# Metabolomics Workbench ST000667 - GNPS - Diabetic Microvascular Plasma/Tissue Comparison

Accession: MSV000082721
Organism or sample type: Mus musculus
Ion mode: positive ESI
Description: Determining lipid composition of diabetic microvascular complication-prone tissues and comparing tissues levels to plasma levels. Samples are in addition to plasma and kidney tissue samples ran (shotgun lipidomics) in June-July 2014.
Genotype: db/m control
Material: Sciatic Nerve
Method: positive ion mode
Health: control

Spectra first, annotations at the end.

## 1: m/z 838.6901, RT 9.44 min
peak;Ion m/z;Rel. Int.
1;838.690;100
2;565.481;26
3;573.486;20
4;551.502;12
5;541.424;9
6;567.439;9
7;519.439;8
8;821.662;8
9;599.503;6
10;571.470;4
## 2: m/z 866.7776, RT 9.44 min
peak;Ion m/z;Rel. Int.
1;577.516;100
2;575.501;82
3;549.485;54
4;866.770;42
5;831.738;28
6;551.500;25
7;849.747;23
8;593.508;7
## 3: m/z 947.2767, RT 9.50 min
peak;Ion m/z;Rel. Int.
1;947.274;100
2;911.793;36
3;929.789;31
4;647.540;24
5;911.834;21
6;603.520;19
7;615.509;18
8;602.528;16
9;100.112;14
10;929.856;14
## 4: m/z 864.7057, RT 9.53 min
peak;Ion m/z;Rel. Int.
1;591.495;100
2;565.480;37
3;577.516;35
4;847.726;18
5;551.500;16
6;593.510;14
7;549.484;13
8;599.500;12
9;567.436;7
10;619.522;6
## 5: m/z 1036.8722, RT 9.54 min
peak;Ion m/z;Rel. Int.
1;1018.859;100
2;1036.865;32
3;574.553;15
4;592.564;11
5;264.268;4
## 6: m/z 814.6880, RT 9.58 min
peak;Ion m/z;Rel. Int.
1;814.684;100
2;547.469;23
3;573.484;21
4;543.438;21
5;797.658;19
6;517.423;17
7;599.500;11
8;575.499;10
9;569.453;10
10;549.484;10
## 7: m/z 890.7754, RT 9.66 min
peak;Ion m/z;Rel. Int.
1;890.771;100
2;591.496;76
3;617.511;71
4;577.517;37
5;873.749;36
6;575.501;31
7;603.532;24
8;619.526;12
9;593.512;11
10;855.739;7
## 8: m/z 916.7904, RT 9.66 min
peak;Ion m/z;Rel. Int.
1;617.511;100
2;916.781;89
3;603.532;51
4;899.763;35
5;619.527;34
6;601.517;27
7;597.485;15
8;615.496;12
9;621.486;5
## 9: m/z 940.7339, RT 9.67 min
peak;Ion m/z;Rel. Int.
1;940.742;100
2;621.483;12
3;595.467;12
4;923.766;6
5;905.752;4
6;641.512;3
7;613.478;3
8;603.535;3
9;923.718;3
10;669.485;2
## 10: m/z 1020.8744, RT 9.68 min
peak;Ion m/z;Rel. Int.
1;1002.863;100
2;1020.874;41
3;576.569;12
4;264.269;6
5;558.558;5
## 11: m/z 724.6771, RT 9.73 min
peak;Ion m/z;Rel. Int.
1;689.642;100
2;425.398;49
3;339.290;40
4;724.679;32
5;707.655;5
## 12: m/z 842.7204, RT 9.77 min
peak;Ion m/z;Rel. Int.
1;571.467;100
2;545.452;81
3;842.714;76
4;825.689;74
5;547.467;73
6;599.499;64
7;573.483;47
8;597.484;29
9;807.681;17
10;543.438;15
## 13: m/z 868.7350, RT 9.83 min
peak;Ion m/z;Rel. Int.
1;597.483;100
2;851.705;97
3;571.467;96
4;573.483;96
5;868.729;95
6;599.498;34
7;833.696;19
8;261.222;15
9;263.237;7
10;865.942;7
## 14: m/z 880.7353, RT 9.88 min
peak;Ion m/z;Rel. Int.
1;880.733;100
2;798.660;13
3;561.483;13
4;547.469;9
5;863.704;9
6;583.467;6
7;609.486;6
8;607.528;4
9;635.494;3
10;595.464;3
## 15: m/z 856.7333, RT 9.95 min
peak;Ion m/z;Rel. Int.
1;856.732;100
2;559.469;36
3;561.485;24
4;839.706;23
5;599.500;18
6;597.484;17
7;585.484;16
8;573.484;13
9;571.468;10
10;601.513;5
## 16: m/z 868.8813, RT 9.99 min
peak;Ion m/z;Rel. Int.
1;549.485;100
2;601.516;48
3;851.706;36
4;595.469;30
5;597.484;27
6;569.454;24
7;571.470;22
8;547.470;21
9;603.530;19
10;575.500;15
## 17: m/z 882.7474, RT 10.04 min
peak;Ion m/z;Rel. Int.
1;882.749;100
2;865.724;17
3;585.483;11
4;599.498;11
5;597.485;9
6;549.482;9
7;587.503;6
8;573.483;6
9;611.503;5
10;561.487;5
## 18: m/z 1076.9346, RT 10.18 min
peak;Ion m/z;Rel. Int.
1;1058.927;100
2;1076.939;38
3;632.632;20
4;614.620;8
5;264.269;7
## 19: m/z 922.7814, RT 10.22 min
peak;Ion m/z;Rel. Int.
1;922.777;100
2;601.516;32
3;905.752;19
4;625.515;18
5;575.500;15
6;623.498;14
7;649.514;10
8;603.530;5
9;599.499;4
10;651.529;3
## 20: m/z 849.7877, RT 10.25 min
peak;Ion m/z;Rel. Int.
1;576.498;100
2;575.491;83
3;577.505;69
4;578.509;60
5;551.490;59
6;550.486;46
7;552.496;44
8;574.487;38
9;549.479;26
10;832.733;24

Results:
1 (838.6901): triacylglycerol; TG 50:7; C53H88O6; [M+NH4]+.
Peak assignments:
  519.439 C33H59O4+
  541.424 C35H57O4+
  551.502 C35H67O4+
  565.481 C35H65O5+
  567.439 C37H59O4+
  571.470 C37H63O4+
  573.486 C37H65O4+
  599.503 C39H67O4+
  821.662 C53H89O6+
  838.690 precursor
2 (866.7776): Ion formula C53H104NO7+; adduct and structure open. Class: Glycerolipids.
Peak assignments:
  549.485 C35H65O4+
  551.500 C35H67O4+
  577.516 C37H69O4+
  831.738 C53H99O6+
3 (947.2767): Not annotated.
4 (864.7057): Ion formula probably C55H94NO6+.
Peak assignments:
  549.484 C35H65O4+
  551.500 C35H67O4+
  565.480 C35H65O5+
  577.516 C37H69O4+
  591.495 C37H67O5+
  593.510 C37H69O5+
  599.500 C39H67O4+
5 (1036.8722): Likely formula C62H117NO10 ([M+H]+, ion C62H118NO10+). Class: Sphingolipids. Estimated probability 0.98.
Structure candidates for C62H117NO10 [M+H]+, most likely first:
  CCCCCCC=CCCCCCCCCCC(=O)OC1C(OCC(NC(=O)C(O)CCCCCCCCCCCCCCCCCC)C(O)C=CCCCCCCCCCCCCC)OC(CO)C(O)C1O, p=30%
  CCCCCCC=CCCCCCCCCCC(=O)OC1C(OCC(NC(=O)C(O)CCCCCCCCCCCCCCCCCCCC)C(O)C=CCCCCCCCCCCC)OC(CO)C(O)C1O, p=5%
  none of these, p=65%
Peak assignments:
  264.268 C18H34N+
  574.553 C38H72NO2+
  592.564 C38H74NO3+
  1018.859 C62H116NO9+
6 (814.6880): Precursor ion composition C51H92NO6+; no structure assigned.
Peak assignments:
  517.423 C33H57O4+
  543.438 C35H59O4+
  547.469 C35H63O4+
  549.484 C35H65O4+
  569.453 C37H61O4+
  573.484 C37H65O4+
  599.500 C39H67O4+
7 (890.7754): C55H100O7, seen as [M+NH4]+: TG 52:3;O. Compound class: triacylglycerol.
Peak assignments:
  575.501 C37H67O4+
  577.517 C37H69O4+
  591.496 C37H67O5+
  617.511 C39H69O5+
  619.526 C39H71O5+
  855.739 C55H99O6+
  873.749 C55H101O7+
8 (916.7904): The ion is best explained as C57H106NO7+.
Peak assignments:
  601.517 C39H69O4+
  603.532 C39H71O4+
  615.496 C39H67O5+
  617.511 C39H69O5+
  619.527 C39H71O5+
9 (940.7339): triacylglycerol; TG 58:12; C61H94O6; [M+NH4]+.
Peak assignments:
  603.535 C39H71O4+
  641.512 C41H69O5+
  669.485 C45H65O4+
  923.718 C61H95O6+
  940.742 precursor
10 (1020.8744): Likely formula C62H117NO9 ([M+H]+, ion C62H118NO9+). Class: Sphingolipids.
Structure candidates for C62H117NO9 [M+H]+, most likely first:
  CCCCCCC=CCCCCCCCCCC(=O)OC1C(OCC(NC(=O)CCCCCCCCCCCCCCCCCCC)C(O)C=CCCCCCCCCCCCCC)OC(CO)C(O)C1O (in silico), p=9%
  CCCCCCCCC=CCCCCCCCC(=O)OCC1OC(OCC(NC(=O)CCCCCCCCCCCCCCCCCCC)C(O)C=CCCCCCCCCCCCCC)C(O)C(O)C1O (in silico), p=5%
  none of these, p=86%
Peak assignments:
  264.269 C18H34N+
  576.569 C38H74NO2+
  1002.863 C62H116NO8+
  1020.874 precursor
11 (724.6771): Likely formula C45H86O5 ([M+NH4]+, ion C45H90NO5+). Class: Glycerolipids.
Peak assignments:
  339.290 C21H39O3+
  425.398 C27H53O3+
  689.642 C45H85O4+
  707.655 C45H87O5+
  724.679 precursor
12 (842.7204): Precursor ion composition C53H96NO6+; no structure assigned.
Peak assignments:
  543.438 C35H59O4+
  597.484 C39H65O4+
13 (868.7350): The ion is best explained as C55H98NO6+.
Peak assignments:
  261.222 C18H29O+
  263.237 C18H31O+
14 (880.7353): Ion formula C56H98NO6+; adduct and structure open. Class: Glycerolipids.
Peak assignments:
  547.469 C35H63O4+
  607.528 C38H71O5+
  609.486 C40H65O4+
  798.660 C50H88NO6+
  880.733 precursor
15 (856.7333): Precursor ion composition C54H98NO6+; no structure assigned.
Peak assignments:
  559.469 C36H63O4+
  561.485 C36H65O4+
  571.468 C37H63O4+
  573.484 C37H65O4+
  585.484 C38H65O4+
  597.484 C39H65O4+
  599.500 C39H67O4+
  856.732 precursor
16 (868.8813): No annotation.
17 (882.7474): Ion formula C56H100NO6+; adduct and structure open. Class: Glycerolipids. Estimated probability 0.99.
Peak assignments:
  561.487 C36H65O4+
  587.503 C38H67O4+
  597.485 C39H65O4+
  611.503 C40H67O4+
  865.724 C56H97O6+
  882.749 precursor
18 (1076.9346): Lipid HexCer 60:3;O3 (C66H125NO9, [M+H]+); chains and positions are not fixed.
Peak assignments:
  264.269 C18H34N+
  614.620 C42H80NO+
  632.632 C42H82NO2+
  1058.927 C66H124NO8+
  1076.939 precursor
19 (922.7814): The ion is best explained as C59H104NO6+.
Peak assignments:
  575.500 C37H67O4+
  601.516 C39H69O4+
20 (849.7877): Unknown.
